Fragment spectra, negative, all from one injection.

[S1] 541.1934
59.014: 172 "C2H3O2-" / 61.988: 166 / 71.014: 170 "C3H3O2-" / 73.030: 79 "C3H5O2-"
85.030: 80 "C4H5O2-" / 89.024: 67 "C3H5O3-" / 101.024: 164 "C4H5O3-" / 107.014: 134
109.030: 76 "C6H5O2-" / 116.929: 125 / 123.009: 182 / 125.025: 711 "C6H5O3-"
139.004: 72 / 151.004: 90 / 165.129: 111 "C11H17O-" / 167.035: 70 "C8H7O4-"
169.014: 999 "C7H5O5-" / 183.139: 170 "C11H19O2-" / 209.118: 104 "C12H17O3-" / 211.025: 110 "C9H7O6-"
227.129: 863 "C12H19O4-" / 241.145: 122 "C13H21O4-" / 269.139: 185 "C14H21O5-" / 271.046: 74 "C11H11O8-"
329.161: 221 "C16H25O7-" / 389.181: 261 "C18H29O9- (C7H4O4 lost)" / 495.281: 248 / 541.195: 553 "C25H33O13- (precursor)"
What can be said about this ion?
Ion formula C25H33O13-; adduct and structure open. Collision energy 27.5.

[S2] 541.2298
59.014: 61 "C2H3O2-" / 61.988: 41 / 71.014: 34 "C3H3O2-" / 72.993: 11 "C2HO3-"
85.030: 17 "C4H5O2-" / 89.025: 16 "C3H5O3-" / 95.014: 19 "C5H3O2-" / 96.960: 14
101.025: 23 "C4H5O3-" / 107.014: 31 / 111.009: 24 "C5H3O3-" / 113.024: 11 "C5H5O3-"
123.009: 125 / 125.025: 171 "C6H5O3-" / 139.004: 47 / 140.012: 24 "C6H4O4-•"
141.020: 15 "C6H5O4-" / 145.029: 12 "C9H5O2-" / 151.004: 90 / 161.024: 16 "C9H5O3-"
168.006: 37 "C7H4O5-•" / 169.014: 237 "C7H5O5-" / 211.025: 43 "C9H7O6-" / 255.051: 13 "C11H11O7-"
271.046: 58 "C11H11O8-" / 300.999: 15 / 313.058: 12 "C13H13O9-" / 541.230: 999 "C26H37O12- (precursor)"
What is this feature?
Ion formula C26H37O12-; adduct and structure open. Collision energy 27.5.

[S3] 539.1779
59.014: 45 "C2H3O2-" / 71.014: 40 "C3H3O2-" / 101.024: 45 "C4H5O3-" / 107.014: 134
111.009: 47 "C5H3O3-" / 123.009: 142 / 125.025: 629 "C6H5O3-" / 151.004: 63
169.014: 999 "C7H5O5-" / 181.124: 152 "C11H17O2-" / 211.025: 48 "C9H7O6-" / 223.134: 79 "C13H19O3-"
225.113: 681 "C12H17O4-" / 267.124: 114 "C14H19O5-" / 297.135: 78 "C15H21O6-" / 327.145: 263 "C16H23O7-"
387.166: 379 "C18H27O9- (C7H4O4 lost)" / 539.176: 568 "C25H31O13- (precursor)"
Annotation?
C25H31O13-; most likely C25H32O13 as [M-H]-. No structure assigned. Collision energy 27.5.

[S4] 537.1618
59.014: 54 "C2H3O2-" / 71.014: 60 "C3H3O2-" / 101.024: 52 "C4H5O3-" / 107.014: 163
123.009: 163 / 125.025: 678 "C6H5O3-" / 135.118: 53 "C10H15-" / 139.004: 46
151.004: 97 / 161.097: 60 "C11H13O-" / 169.014: 999 "C7H5O5-" / 179.108: 241 "C11H15O2-"
211.025: 86 "C9H7O6-" / 223.098: 155 "C12H15O4-" / 265.109: 93 "C14H17O5-" / 271.046: 65 "C11H11O8-"
295.118: 84 "C15H19O6-" / 313.057: 144 "C13H13O9-" / 325.130: 219 "C16H21O7-" / 385.151: 576 "C18H25O9- (C7H4O4 lost)"
493.172: 110 "C24H29O11- (CO2 lost)" / 537.160: 439 "C25H29O13- (precursor)"
What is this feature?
C25H29O13-; most likely C25H30O13 as [M-H]-. No structure assigned. Collision energy 27.5.

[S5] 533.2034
59.014: 409 "C2H3O2-" / 71.014: 76 "C3H3O2-" / 89.025: 90 "C3H5O3-" / 101.025: 65 "C4H5O3-"
117.035: 198 "C8H5O-" / 119.050: 120 "C8H7O-" / 145.030: 743 "C9H5O2-" / 161.061: 43 "C10H9O2-"
163.040: 116 "C9H7O3-" / 163.113: 47 "C11H15O-" / 207.103: 78 "C12H15O3-" / 387.166: 999 "C18H27O9- (C9H6O2 lost)"
388.170: 54 / 533.203: 321 "C27H33O11- (precursor)"
Annotation?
Ion formula C27H33O11-; adduct and structure open. Collision energy 27.5.

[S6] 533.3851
59.014: 999 "C2H3O2-" / 473.365: 72 "C30H49O4- (C2H4O2 lost)"
Which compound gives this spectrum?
Ion formula C32H53O6-; adduct and structure open. Collision energy 27.5.

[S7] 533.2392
59.014: 58 "C2H3O2-" / 71.014: 48 "C3H3O2-" / 133.030: 333 "C8H5O2-" / 135.045: 72 "C8H7O2-"
161.025: 999 "C9H5O3-" / 371.114: 57 "C20H19O7- (C8H18O3 lost)" / 533.239: 796 "C28H37O10- (precursor)"
Which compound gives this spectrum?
C28H37O10-; most likely C28H38O10 as [M-H]-. No structure assigned. Collision energy 27.5.

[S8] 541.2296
59.014: 44 "C2H3O2-" / 71.014: 27 "C3H3O2-" / 89.025: 15 "C3H5O3-" / 95.014: 11 "C5H3O2-"
101.025: 14 "C4H5O3-" / 107.014: 25 / 111.009: 17 "C5H3O3-" / 113.025: 10 "C5H5O3-"
123.009: 94 / 124.017: 13 / 125.025: 146 "C6H5O3-" / 136.988: 13
137.025: 10 "C7H5O3-" / 139.004: 30 / 140.012: 27 "C6H4O4-•" / 141.019: 10 "C6H5O4-"
151.004: 75 / 153.092: 9 "C9H13O2-" / 168.007: 52 "C7H4O5-•" / 169.014: 225 "C7H5O5-"
211.025: 151 "C9H7O6-" / 271.046: 153 "C11H11O8-" / 272.050: 9 / 541.229: 999 "C26H37O12- (precursor)"
What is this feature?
Ion formula C26H37O12-; adduct and structure open. Collision energy 27.5.

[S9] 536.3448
58.006: 50 / 59.014: 999 "C2H3O2-" / 71.014: 591 "C3H3O2-" / 72.993: 69 "C2HO3-"
85.030: 137 "C4H5O2-" / 89.025: 962 "C3H5O3-" / 95.014: 44 "C5H3O2-" / 101.025: 420 "C4H5O3-"
113.025: 249 "C5H5O3-" / 119.035: 420 "C4H7O4-" / 143.035: 60 "C6H7O4-" / 149.046: 43 "C5H9O5-"
161.046: 85 "C6H9O5-" / 179.056: 217 "C6H11O6-" / 225.223: 235 "C15H29O-" / 271.228: 118 "C16H31O3-"
326.270: 540 "C19H36NO3-" / 356.281: 98 "C20H38NO4- (C6H12O6 lost)" / 374.291: 157 "C20H40NO5- (C6H10O5 lost)" / 536.344: 752 "C26H50NO10- (precursor)"
Annotation?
C26H50NO10-; most likely C26H51NO10 as [M-H]-. No structure assigned. Likely class: Fatty Acyls. Collision energy 27.5.

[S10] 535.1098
59.014: 45 "C2H3O2-" / 121.029: 45 "C7H5O2-" / 125.025: 70 "C6H5O3-" / 136.017: 151 "C7H4O3-•"
137.025: 48 "C7H5O3-" / 138.032: 44 / 139.040: 931 "C7H7O3-" / 145.030: 56 "C9H5O2-"
151.040: 196 "C8H7O3-" / 169.014: 68 "C7H5O5-" / 183.030: 999 "C8H7O5-" / 271.046: 48 "C11H11O8-"
358.106: 106 "C19H18O7-•" / 373.129: 471 "C20H21O7- (C4H2O7 lost)" / 535.109: 112 "C24H23O14- (precursor)"
Which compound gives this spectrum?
C24H23O14-; most likely C24H24O14 as [M-H]-. No structure assigned. Collision energy 27.5.

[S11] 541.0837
59.014: 110 "C2H3O2-" / 71.014: 114 "C3H3O2-" / 85.030: 71 "C4H5O2-" / 89.025: 74 "C3H5O3-"
96.960: 70 / 101.024: 104 "C4H5O3-" / 107.014: 71 / 113.025: 98 "C5H5O3-"
123.009: 112 / 125.025: 550 "C6H5O3-" / 137.025: 326 "C7H5O3-" / 139.040: 991 "C7H7O3-"
153.019: 99 "C7H5O4-" / 165.020: 416 "C8H5O4-" / 169.014: 700 "C7H5O5-" / 182.022: 115 "C8H6O5-•"
183.030: 629 "C8H7O5-" / 209.009: 522 "C9H5O6-" / 211.024: 88 "C9H7O6-" / 225.041: 127 "C10H9O6-"
275.021: 80 / 300.999: 230 / 327.073: 206 "C14H15O9-" / 345.083: 87 "C14H17O10- (C8H4O6 lost)"
389.072: 262 "C15H17O12- (C7H4O4 lost)" / 497.094: 999 "C21H21O14- (CO2 lost)" / 523.072: 262 / 541.085: 978 "C22H21O16- (precursor)"
Which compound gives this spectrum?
C22H21O16-; most likely C22H22O16 as [M-H]-. No structure assigned. Collision energy 27.5.

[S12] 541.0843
59.014: 83 "C2H3O2-" / 69.990: 45 / 71.014: 102 "C3H3O2-" / 89.024: 70 "C3H5O3-"
93.035: 44 "C6H5O-" / 96.960: 135 / 101.025: 68 "C4H5O3-" / 109.029: 64 "C6H5O2-"
121.030: 47 "C7H5O2-" / 123.009: 42 / 125.025: 467 "C6H5O3-" / 137.024: 284 "C7H5O3-"
139.040: 999 "C7H7O3-" / 165.019: 371 "C8H5O4-" / 169.014: 727 "C7H5O5-" / 182.022: 45
183.030: 450 "C8H7O5-" / 209.009: 397 "C9H5O6-" / 227.020: 69 "C9H7O7-" / 229.014: 52
275.020: 121 "C13H7O7-" / 299.990: 47 / 300.999: 297 / 327.072: 383 "C14H15O9-"
371.062: 834 "C15H15O11- (C7H6O5 lost)" / 389.073: 54 "C15H17O12- (C7H4O4 lost)" / 497.094: 173 "C21H21O14- (CO2 lost)" / 541.091: 143
Annotation?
C22H21O16-; most likely C22H22O16 as [M-H]-. No structure assigned. Collision energy 27.5.

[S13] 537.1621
59.014: 46 "C2H3O2-" / 71.014: 45 "C3H3O2-" / 107.014: 99 / 123.009: 251
125.025: 584 "C6H5O3-" / 139.004: 62 / 151.004: 129 / 161.097: 53 "C11H13O-"
168.007: 50 / 169.014: 999 "C7H5O5-" / 179.108: 141 "C11H15O2-" / 211.025: 113 "C9H7O6-"
221.119: 58 "C13H17O3-" / 223.098: 85 "C12H15O4-" / 265.109: 52 "C14H17O5-" / 313.057: 68 "C13H13O9-"
325.130: 115 "C16H21O7-" / 385.150: 89 "C18H25O9- (C7H4O4 lost)" / 493.172: 542 "C24H29O11- (CO2 lost)" / 537.162: 727 "C25H29O13- (precursor)"
Annotation?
Ion formula C25H29O13-; adduct and structure open. Collision energy 27.5.

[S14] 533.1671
59.014: 58 "C2H3O2-" / 71.014: 57 "C3H3O2-" / 125.025: 48 "C6H5O3-" / 133.030: 377 "C8H5O2-"
135.045: 360 "C8H7O2-" / 161.025: 999 "C9H5O3-" / 169.014: 68 "C7H5O5-" / 176.048: 51
177.056: 49 "C10H9O3-" / 179.035: 363 "C9H7O4-" / 194.059: 149 "C10H10O4-•" / 209.082: 97 "C11H13O4-"
221.046: 72 "C11H9O5-" / 323.077: 792 "C15H15O8-" / 533.169: 430 "C26H29O12- (precursor)"
Best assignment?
C26H29O12-; most likely C26H30O12 as [M-H]-. No structure assigned. Likely class: Organooxygen compounds. Collision energy 27.5.

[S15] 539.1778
59.014: 384 "C2H3O2-" / 71.014: 210 "C3H3O2-" / 89.025: 325 "C3H5O3-" / 101.025: 115 "C4H5O3-"
107.014: 97 / 113.025: 75 "C5H5O3-" / 119.035: 107 "C4H7O4-" / 123.009: 124
125.025: 152 "C6H5O3-" / 139.004: 40 / 151.004: 358 / 162.032: 253 "C9H6O3-•"
166.027: 999 "C8H6O4-•" / 169.014: 180 "C7H5O5-" / 177.056: 165 "C10H9O3-" / 181.051: 996 "C9H9O4-"
271.047: 51 "C11H11O8-"
What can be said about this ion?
C25H31O13-; most likely C25H32O13 as [M-H]-. No structure assigned. Collision energy 27.5.

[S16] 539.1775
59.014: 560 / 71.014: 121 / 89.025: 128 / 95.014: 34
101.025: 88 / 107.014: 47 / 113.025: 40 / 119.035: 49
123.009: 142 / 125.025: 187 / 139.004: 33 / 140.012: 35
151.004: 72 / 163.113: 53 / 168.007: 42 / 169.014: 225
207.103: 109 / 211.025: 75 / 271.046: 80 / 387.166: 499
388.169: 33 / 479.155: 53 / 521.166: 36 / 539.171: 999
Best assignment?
No confident match or formula. Collision energy 27.5.

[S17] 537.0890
60.993: 157 "CHO3-" / 88.988: 999 "C2HO4-" / 125.024: 54 "C6H5O3-" / 169.015: 77 "C7H5O5-"
211.025: 42 "C9H7O6-" / 271.046: 60 "C11H11O8-" / 285.041: 245 "C15H9O6-"
What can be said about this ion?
Ion formula probably C23H21O15-. Collision energy 27.5.

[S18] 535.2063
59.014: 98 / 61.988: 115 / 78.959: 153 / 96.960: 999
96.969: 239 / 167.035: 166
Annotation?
No annotation. Collision energy 27.5.

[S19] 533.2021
59.014: 402 "C2H3O2-" / 61.988: 75 / 71.014: 103 "C3H3O2-" / 89.025: 96 "C3H5O3-"
96.960: 71 / 101.025: 82 "C4H5O3-" / 113.025: 44 "C5H5O3-" / 117.035: 139 "C8H5O-"
119.036: 48 "C4H7O4-" / 119.050: 140 "C8H7O-" / 145.030: 557 "C9H5O2-" / 161.061: 40 "C10H9O2-"
163.040: 129 "C9H7O3-" / 163.113: 296 "C11H15O-" / 205.051: 42 "C11H9O4-" / 285.041: 42 "C15H9O6-"
387.166: 999 "C18H27O9- (C9H6O2 lost)" / 388.169: 42 / 533.205: 222 "C27H33O11- (precursor)"
Identity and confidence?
Ion formula C27H33O11-; adduct and structure open. Likely class: Fatty Acyls. Collision energy 27.5.

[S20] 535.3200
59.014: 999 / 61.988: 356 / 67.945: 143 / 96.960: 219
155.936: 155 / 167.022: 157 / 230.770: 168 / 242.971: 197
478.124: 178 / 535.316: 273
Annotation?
No annotation. Collision energy 27.5.

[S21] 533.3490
59.014: 999 "C2H3O2-"
What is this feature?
Ion formula C31H49O7-; adduct and structure open. Collision energy 27.5.

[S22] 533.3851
59.014: 999 "C2H3O2-" / 473.366: 47 "C30H49O4- (C2H4O2 lost)"
Identity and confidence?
Ion formula C32H53O6-; adduct and structure open. Collision energy 27.5.

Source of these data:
Species named by the depositors: Punica granatum
Acquired on: Q Exactive
Study: Reference metabolome of Punica granatum, several tissues, redundant spectra removed
